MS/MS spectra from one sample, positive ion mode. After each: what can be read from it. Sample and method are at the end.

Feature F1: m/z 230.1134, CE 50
58.0651 8 C3H8N+
70.0650 100 C4H8N+
71.0629 5
71.0685 26
84.0807 38 C5H10N+
110.0965 18 C7H12N+
213.1232 7
Annotation: The ion is C9H16N3O4+. Possibly formed in the source. RT 10.6 min.

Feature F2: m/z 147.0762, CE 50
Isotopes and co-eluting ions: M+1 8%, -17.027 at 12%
44.0494 100 C2H6N+
75.0894 9
84.0806 70
90.0548 95 C3H8NO2+ loss of C2H3NO
111.9844 9
139.8953 10
Annotation: The ion is C5H11N2O3+. Class: Carboxylic acids and derivatives. RT 10.6 min.

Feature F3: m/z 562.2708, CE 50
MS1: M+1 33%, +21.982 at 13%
69.0696 10 C5H9+
70.0288 18 C3H4NO+
70.0651 33 C4H8N+
72.0807 100 C4H10N+
74.0597 14 C3H8NO+
86.0962 86 C5H12N+
88.0395 11 C3H6NO2+
101.0711 9 C4H9N2O+
129.1042 9
134.0450 17 C4H8NO4+
142.1227 9 C8H16NO+
173.1281 19 C8H17N2O2+
197.1277 21 C10H17N2O2+
249.0708 65 C8H13N2O7+
Annotation: The ion is C23H40N5O11+. RT 10.6 min.

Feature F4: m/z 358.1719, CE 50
70.0650 100 C4H8N+
84.0444 18 C4H6NO+
84.0809 8 C5H10N+
86.0964 9 C5H12N+
101.0711 10 C4H9N2O+
127.0873 17 C6H11N2O+
155.0823 9 C7H11N2O2+
245.1702 7
248.1784 6
Annotation: Ion C14H24N5O6+, likely [M+H]+ of C14H23N5O6; structure open. RT 10.6 min.

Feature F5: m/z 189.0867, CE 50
68.0492 19 C4H6N+
72.0806 6 C4H10N+
75.0993 4
86.0599 100 C4H8NO+
86.0962 16 C5H12N+
189.0873 7 C7H13N2O4+ precursor
Annotation: Ion C7H13N2O4+, likely [M+H]+ of C7H12N2O4; structure open. RT 10.7 min.
Candidates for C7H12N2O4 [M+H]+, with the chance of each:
  O=C(O)CNC(=O)C1CC(O)CN1 42%
  other 58%

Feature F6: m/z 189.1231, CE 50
44.0493 4
47.0723 3
58.0650 4
68.0493 20 C4H6N+
72.0806 7 C4H10N+
86.0599 100 C4H8NO+
86.0965 11 C5H12N+
Annotation: The ion is C8H17N2O3+. Possibly formed in the source. RT 10.7 min.

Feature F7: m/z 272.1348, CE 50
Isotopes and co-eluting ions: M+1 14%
60.0557 9
70.0650 33 C4H8N+
71.0489 11 C4H7O+
71.0686 10
82.0654 10 C5H8N+
97.0391 7 C4H5N2O+
98.0602 14 C5H8NO+
110.0601 17 C6H8NO+
112.0867 11 C5H10N3+
125.0703 60 C6H9N2O+
141.1023 10 C7H13N2O+
152.0821 9 C7H10N3O+
153.0657 100 C7H9N2O2+
195.0762 72 C9H11N2O3+ loss of CH7N3O
213.0875 83 C9H13N2O4+ loss of CH5N3
255.1099 8
272.1364 29 C10H18N5O4+ precursor
Annotation: Ion C10H18N5O4+, likely [M+H]+ of C10H17N5O4; structure open. RT 10.7 min.
Candidates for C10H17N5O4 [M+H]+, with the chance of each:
  cyclo(L-arginyl-aspartyl), N=C(N)NCCCC1NC(=O)C(CC(=O)O)NC1=O 39%
  other 61%

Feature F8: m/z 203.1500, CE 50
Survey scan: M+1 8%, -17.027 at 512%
46.0650 39 C2H8N+
70.0650 100 C4H8N+
71.0601 26 C3H7N2+
72.0805 6 C4H10N+
84.0801 2
86.0962 8 C5H12N+
88.0868 34 C3H10N3+
116.0703 28 C5H10NO2+ loss of C3H9N3
158.1285 21 C7H16N3O+ loss of CH3NO
178.9803 2
203.1504 22 C8H19N4O2+ precursor
Annotation: Ion C8H19N4O2+, likely [M+H]+ of C8H18N4O2; structure open. Class: Carboxylic acids and derivatives. RT 10.7 min.

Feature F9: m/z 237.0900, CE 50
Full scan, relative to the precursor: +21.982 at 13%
56.0495 36 C3H6N+
74.0235 79 C2H4NO2+
75.0262 24
84.0442 80 C4H6NO+
110.0712 18
130.0495 100 C5H8NO3+
138.0550 21 C7H8NO2+ loss of CH9NO2S
166.0536 62 C5H12NO3S+ loss of C3H5NO
173.0917 55 C7H13N2O3+ loss of CH4OS
Annotation: Ion C8H17N2O4S+, likely [M+H]+ of C8H16N2O4S; structure open. Class: Carboxylic acids and derivatives. RT 10.8 min.
Candidates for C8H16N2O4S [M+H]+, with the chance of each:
  2-(2-aminopropanoylamino)-4-methylsulfinylbutanoic acid, CC(N)C(=O)NC(CCS(C)=O)C(=O)O 28%
  other 72%

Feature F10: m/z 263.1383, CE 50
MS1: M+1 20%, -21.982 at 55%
67.9472 4
70.0650 100 C4H8N+
84.0808 9 C5H10N+
85.0841 8
86.0965 4
109.8565 5
Annotation: Ion C14H19N2O3+, likely [M+H]+ of C14H18N2O3; structure open. RT 10.8 min.
Candidates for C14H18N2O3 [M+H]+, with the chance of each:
  Prolylyphenylalanine, O=C(O)C(Cc1ccccc1)NC(=O)C1CCCN1 16%
  other 84%

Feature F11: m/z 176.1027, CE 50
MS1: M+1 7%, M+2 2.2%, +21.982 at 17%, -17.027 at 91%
62.9028 5
70.0650 100 C4H8N+
71.0683 10
113.0709 55 C5H9N2O+ loss of CH5NO2
114.0548 5 C5H8NO2+ loss of CH6N2O
115.0871 6 C5H11N2O+ loss of CH3NO2
116.0697 5 C5H10NO2+ (piece *CCCC(N)C(=O)O)
159.0764 26 C6H11N2O3+ loss of NH3
Annotation: Neutral formula C6H13N3O3 ([M+H]+); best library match Citrulline, SMILES NC(=O)NCCCC(N)C(=O)O. RT 10.8 min.

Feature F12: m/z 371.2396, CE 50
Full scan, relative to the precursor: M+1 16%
60.0555 8
70.0650 100 C4H8N+
72.0807 14 C4H10N+
112.0869 3
115.0864 3
116.0706 7 C5H10NO2+
130.0974 4
142.0974 3
158.0923 5 C6H12N3O2+
169.1335 16 C9H17N2O+
175.1189 27 C6H15N4O2+
197.1283 5 C10H17N2O2+
257.1602 4 C11H21N4O3+
274.1856 2
284.1709 2
353.2293 2
354.2129 5 C16H28N5O4+ loss of NH3
371.2395 19 C16H31N6O4+ precursor
Annotation: The ion is C16H31N6O4+. Class: Polypeptides. RT 10.8 min.

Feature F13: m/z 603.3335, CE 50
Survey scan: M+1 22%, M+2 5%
70.0286 4 C3H4NO+
70.0650 2
72.0807 12 C4H10N+
84.0442 9 C4H6NO+
84.0806 100 C5H10N+
86.0599 2
86.0962 8 C5H12N+
101.1075 4
102.0549 7 C4H8NO2+
129.1020 35 C6H13N2O+
132.1019 2
138.1272 4 C9H16N+
183.1499 5 C10H19N2O+
210.1601 3
217.0817 7 C8H13N2O5+
245.0766 8 C9H13N2O6+
343.1967 3
603.3333 2 C26H47N6O10+ precursor
Annotation: The ion is C26H47N6O10+. RT 10.8 min.

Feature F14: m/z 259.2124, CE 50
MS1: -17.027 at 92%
56.0494 3
84.0806 100 C5H10N+
86.0964 4 C5H12N+
88.9950 1
101.1071 2
122.1242 1
129.1022 10 C6H13N2O+
130.0866 1
133.9492 1
147.1126 2
155.1210 1
197.1645 2
Annotation: The ion is C12H27N4O2+. Class: Carboxylic acids and derivatives. RT 10.8 min.

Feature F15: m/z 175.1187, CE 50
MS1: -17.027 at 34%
60.0555 33
70.0650 100 C4H8N+
71.0491 3 C4H7O+
72.0807 6 C4H10N+
75.0270 2
84.0807 3
88.0766 2
112.0758 3
112.0870 3 C5H10N3+ loss of CH5NO2
116.0703 17 C5H10NO2+ (piece *CCCC(N)C(=O)O)
130.0973 7 C5H12N3O+ loss of CH3NO
158.0925 2 C6H12N3O2+ loss of NH3
175.1189 12 C6H15N4O2+ precursor
Annotation: C6H14N4O2, seen as [M+H]+. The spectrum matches Arginine, N=C(N)NCCCC(N)C(=O)O (MSI level 2). Co-elutes with F12, which gives this ion as a fragment: possibly formed in the source. RT 10.8 min.

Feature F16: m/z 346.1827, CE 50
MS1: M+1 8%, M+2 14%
60.0556 18
70.0650 100 C4H8N+
72.0808 14 C4H10N+
84.0808 8 C5H10N+
86.0964 9 C5H12N+
101.0347 10 C3H5N2O2+
101.0710 13 C4H9N2O+
112.0870 6 C5H10N3+
114.0665 6 C4H8N3O+
115.0868 7 C5H11N2O+
116.0705 24 C5H10NO2+
128.0703 8 C6H10NO2+
130.0976 7 C5H12N3O+
158.0919 27 C6H12N3O2+
175.1189 23 C6H15N4O2+
286.1516 4 C11H20N5O4+ loss of CH4N2O
303.1777 9 C11H23N6O4+ loss of HNCO
346.1821 11 C12H24N7O5+ precursor
Annotation: Ion C12H24N7O5+, likely [M+H]+ of C12H23N7O5; structure open. RT 10.9 min.
Candidates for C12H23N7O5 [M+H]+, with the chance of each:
  CC(NC(=O)CNC(N)=O)C(=O)NC(CCCNC(=N)N)C(=O)O (in silico) 12%
  other 88%

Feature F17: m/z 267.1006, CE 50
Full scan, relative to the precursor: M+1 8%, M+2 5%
56.0494 97 C3H6N+
57.0334 6 C3H5O+
58.0649 5 C3H8N+
74.0236 80 C2H4NO2+
74.0599 100 C3H8NO+
75.0261 26
84.0443 49 C4H6NO+
101.0714 5 C4H9N2O+
102.0548 27 C4H8NO2+
130.0498 32 C5H8NO3+
139.0870 5 C7H11N2O+
149.0267 8 C5H9O3S+
157.0973 5 C7H13N2O2+
159.0763 43 C6H11N2O3+
166.0530 62 C5H12NO3S+
185.0920 24 C8H13N2O3+ loss of CH6O2S
203.1023 28 C8H15N2O4+ loss of CH4OS
267.1037 5 C9H19N2O5S+ precursor
Annotation: Ion C9H19N2O5S+, likely [M+H]+ of C9H18N2O5S; structure open. Class: Carboxylic acids and derivatives. RT 10.9 min.
Candidates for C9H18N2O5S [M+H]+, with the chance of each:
  CC(O)C(N)C(=O)NC(CCS(C)=O)C(=O)O 31%
  other 69%

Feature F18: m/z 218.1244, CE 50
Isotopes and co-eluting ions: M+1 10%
60.0555 30
70.0650 100 C4H8N+
71.0491 4
72.0808 4 C4H10N+
74.0238 2
112.0868 8 C5H10N3+
113.0710 4 C5H9N2O+
114.0552 4
115.0868 5 C5H11N2O+
116.0610 2
116.0706 19 C5H10NO2+
130.0974 8 C5H12N3O+ loss of C2H4N2O2
158.0926 10 C6H12N3O2+ loss of CH4N2O
159.0767 5 C6H11N2O3+ loss of CH5N3
172.0969 2
175.1189 49 C6H15N4O2+ loss of HNCO
201.0978 12 C7H13N4O3+ loss of NH3
218.1245 6 C7H16N5O3+ precursor
Annotation: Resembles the [M+H]+ spectrum of Valylarginine (CC(C)C(N)C(=O)NC(CCCN=C(N)N)C(=O)O, m/z 274.1874); the precursor differs by -C4H8. Formula C7H15N5O3, [M+H]+. The link is tentative. RT 10.9 min.

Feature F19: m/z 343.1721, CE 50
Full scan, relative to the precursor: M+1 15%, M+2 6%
70.0650 100 C4H8N+
71.0492 7 C4H7O+
84.0445 22 C4H6NO+
84.0807 46 C5H10N+
95.0604 8 C5H7N2+
115.0864 13 C5H11N2O+
116.0710 9 C5H10NO2+
125.0709 46 C6H9N2O+
127.0868 20 C6H11N2O+
129.1022 43 C6H13N2O+
153.0658 85 C7H9N2O2+
181.0974 14 C9H13N2O2+
195.0757 51 C9H11N2O3+
209.0928 13 C10H13N2O3+
237.0987 10 C10H13N4O3+
272.1354 12 C10H18N5O4+ loss of C3H5NO
284.1232 20 C12H18N3O5+ loss of CH5N3
343.1717 42 C13H23N6O5+ precursor
Annotation: The ion is C13H23N6O5+. RT 10.9 min.

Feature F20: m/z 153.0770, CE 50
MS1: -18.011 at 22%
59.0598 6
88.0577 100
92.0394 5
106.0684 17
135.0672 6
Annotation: Not annotated. RT 10.9 min.

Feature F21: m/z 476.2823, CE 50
60.0445 27 C2H6NO+
60.0554 11
70.0650 62 C4H8N+
74.0600 31 C3H8NO+
86.0963 100 C5H12N+
100.0506 11 C3H6N3O+
105.0662 13 C3H9N2O2+
112.0866 14 C5H10N3+
115.0867 19 C5H11N2O+
116.0708 21 C5H10NO2+
158.0926 30 C6H12N3O2+
163.9970 10
173.1279 74 C8H17N2O2+
175.1187 29 C6H15N4O2+
201.1233 19 C9H17N2O3+
259.1393 23 C10H19N4O4+
436.4136 11
476.2853 50 C19H38N7O7+ precursor
Annotation: Ion C19H38N7O7+, likely [M+H]+ of C19H37N7O7; structure open. RT 10.9 min.
Candidates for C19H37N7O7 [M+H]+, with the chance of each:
  CCC(C)C(NC(=O)C(N)CO)C(=O)NC(C(=O)NC(CCCNC(=N)N)C(=O)O)C(C)O (in silico) 19%
  other 81%

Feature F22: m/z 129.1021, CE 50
41.0385 3
56.0494 7 C3H6N+ loss of C3H7NO
84.0443 100 C4H6NO+ loss of C2H7N
84.0807 14 C5H10N+ loss of CH3NO
129.1020 2 C6H13N2O+ precursor
Annotation: The ion is C6H13N2O+. Possibly formed in the source. RT 10.9 min.

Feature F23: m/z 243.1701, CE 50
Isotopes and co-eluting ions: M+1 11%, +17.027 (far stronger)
56.0494 4
67.0542 5 C5H7+
69.0699 1
84.0806 100 C5H10N+
85.0643 2
86.0963 2
98.0963 1
102.0913 1
112.0756 2
180.1386 1
226.1427 2
243.1700 4 C12H23N2O3+ precursor
Annotation: The ion is C12H23N2O3+. RT 11.0 min.

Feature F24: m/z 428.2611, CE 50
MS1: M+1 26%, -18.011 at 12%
60.0555 6
62.0615 3
70.0650 100 C4H8N+
72.0807 9 C4H10N+
116.0709 6 C5H10NO2+
127.0866 35 C6H11N2O+
155.0809 20 C7H11N2O2+
169.1330 5 C9H17N2O+
175.1185 15 C6H15N4O2+
215.1139 4 C8H15N4O3+
254.1500 3
291.7876 3
322.2420 4
411.2318 5
428.2624 17 C18H34N7O5+ precursor
Annotation: Ion C18H34N7O5+, likely [M+H]+ of C18H33N7O5; structure open. Class: Polypeptides. RT 11.0 min.

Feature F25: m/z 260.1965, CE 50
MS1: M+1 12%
56.0494 3 C3H6N+
84.0806 100 C5H10N+
86.0962 3 C5H12N+
101.1072 1 C5H13N2+
129.1021 5 C6H13N2O+
130.0863 2 C6H12NO2+
147.1128 4 C6H15N2O2+
243.1703 3 C12H23N2O3+ loss of NH3
260.1964 1 C12H26N3O3+ precursor
Annotation: Level 2: H-Lys-Leu-OH | C12H25N3O3 | [M+H]+ | CC(C)CC(NC(=O)C(N)CCCCN)C(=O)O Isomers are not excluded. RT 11.0 min.

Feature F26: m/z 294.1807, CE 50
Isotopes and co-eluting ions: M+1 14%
56.0494 3
67.0542 1
84.0806 100 C5H10N+
101.1074 2
120.0804 3
129.1020 5 C6H13N2O+
130.0862 2
147.1124 2
277.1549 2
294.1805 1 C15H24N3O3+ precursor
Annotation: Ion C15H24N3O3+, likely [M+H]+ of C15H23N3O3; structure open. RT 11.0 min.
Candidates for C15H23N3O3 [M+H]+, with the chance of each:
  Lysylphenylalanine, NCCCCC(N)C(=O)NC(Cc1ccccc1)C(=O)O 53%
  phenylalanyllysine, NCCCCC(NC(=O)C(N)Cc1ccccc1)C(=O)O 6%
  other 41%

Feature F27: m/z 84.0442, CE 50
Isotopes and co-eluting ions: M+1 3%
41.0385 12 C3H5+ loss of HNCO
56.0494 42 C3H6N+ loss of CO
84.0443 100 C4H6NO+ precursor
Annotation: The ion is C4H6NO+. Possibly formed in the source. RT 11.0 min.

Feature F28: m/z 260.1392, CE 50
56.0494 3
67.0540 1
84.0807 100 C5H10N+
86.0963 3
101.1075 2
129.1022 5 C6H13N2O+
130.0862 2
147.1127 4
243.1705 3
Annotation: Ion C14H18N3O2+, likely [M+H]+ of C14H17N3O2; structure open. RT 11.0 min.

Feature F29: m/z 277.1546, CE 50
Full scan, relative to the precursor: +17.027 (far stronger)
56.0496 4 C3H6N+
67.0543 3
70.0649 2
73.0564 2
84.0806 100 C5H10N+
91.0543 3
106.9235 2
120.0807 3
Annotation: The ion is C15H21N2O3+. RT 11.0 min.

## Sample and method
Species: Escherichia coli
MS platform: Thermo Orbitrap Exploris 240
Dose: 4x MIC
Material: culture supernatant
Time: 4 h
Strain: clinical isolate
Project: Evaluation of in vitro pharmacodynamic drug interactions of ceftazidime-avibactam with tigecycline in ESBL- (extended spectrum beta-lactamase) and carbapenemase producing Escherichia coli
